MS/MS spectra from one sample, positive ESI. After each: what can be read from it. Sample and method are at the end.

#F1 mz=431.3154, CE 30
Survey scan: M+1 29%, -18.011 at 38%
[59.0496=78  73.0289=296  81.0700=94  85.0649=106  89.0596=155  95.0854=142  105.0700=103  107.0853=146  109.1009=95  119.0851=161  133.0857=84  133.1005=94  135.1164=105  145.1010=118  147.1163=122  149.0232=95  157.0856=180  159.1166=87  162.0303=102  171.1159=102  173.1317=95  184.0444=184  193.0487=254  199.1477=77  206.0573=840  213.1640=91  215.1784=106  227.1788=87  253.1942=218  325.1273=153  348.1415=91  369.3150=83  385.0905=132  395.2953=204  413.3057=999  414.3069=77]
Ion formula C27H43O4+; adduct and structure open. Elutes at 12.2 min.
Peak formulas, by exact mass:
- 413.3057 C27H41O3+
- 395.2953 C27H39O2+
- 369.3150 C26H41O+
- 253.1942 C19H25+
- 227.1788 C17H23+
- 213.1640 C16H21+
- 206.0573 C11H10O4+•
- 199.1477 C15H19+
- 193.0487 C10H9O4+
- 173.1317 C13H17+
- 171.1159 C13H15+
- 162.0303 C9H6O3+•
- 159.1166 C12H15+
- 157.0856 C8H13O3+
- 149.0232 C8H5O3+
- 147.1163 C11H15+
- 145.1010 C11H13+
- 135.1164 C10H15+
- 119.0851 C9H11+
- 109.1009 C8H13+
- 107.0853 C8H11+
- 105.0700 C8H9+
- 95.0854 C7H11+
- 85.0649 C5H9O+
- 81.0700 C6H9+
- 73.0289 C3H5O2+
- 59.0496 C3H7O+

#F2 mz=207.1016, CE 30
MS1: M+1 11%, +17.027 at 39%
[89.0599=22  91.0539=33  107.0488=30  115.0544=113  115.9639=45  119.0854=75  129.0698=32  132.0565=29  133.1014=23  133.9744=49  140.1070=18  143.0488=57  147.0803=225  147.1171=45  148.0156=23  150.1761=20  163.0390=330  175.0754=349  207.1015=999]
Ion formula C12H15O3+; adduct and structure open. Elutes at 12.2 min.
Peak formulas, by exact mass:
- 207.1015 C12H15O3+ precursor
- 175.0754 C11H11O2+
- 163.0390 C9H7O3+
- 147.0803 C10H11O+
- 143.0488 C10H7O+
- 129.0698 C10H9+
- 119.0854 C9H11+
- 115.0544 C9H7+
- 107.0488 C7H7O+
- 91.0539 C7H7+

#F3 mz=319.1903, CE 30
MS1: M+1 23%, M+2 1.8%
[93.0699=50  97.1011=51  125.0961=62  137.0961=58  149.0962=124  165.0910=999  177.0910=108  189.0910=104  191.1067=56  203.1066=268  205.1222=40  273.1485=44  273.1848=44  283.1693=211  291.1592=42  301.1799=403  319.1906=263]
Ion formula C19H27O4+; adduct and structure open. Elutes at 12.2 min.
Peak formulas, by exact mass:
- 319.1906 C19H27O4+ precursor
- 301.1799 C19H25O3+
- 291.1592 C17H23O4+
- 283.1693 C19H23O2+
- 273.1848 C18H25O2+
- 273.1485 C17H21O3+
- 205.1222 C13H17O2+
- 203.1066 C13H15O2+
- 191.1067 C12H15O2+
- 189.0910 C12H13O2+
- 177.0910 C11H13O2+
- 165.0910 C10H13O2+
- 149.0962 C10H13O+
- 137.0961 C9H13O+
- 125.0961 C8H13O+
- 97.1011 C7H13+
- 93.0699 C7H9+

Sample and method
Mass spectrometer: Thermo Scientific Q Exactive Plus
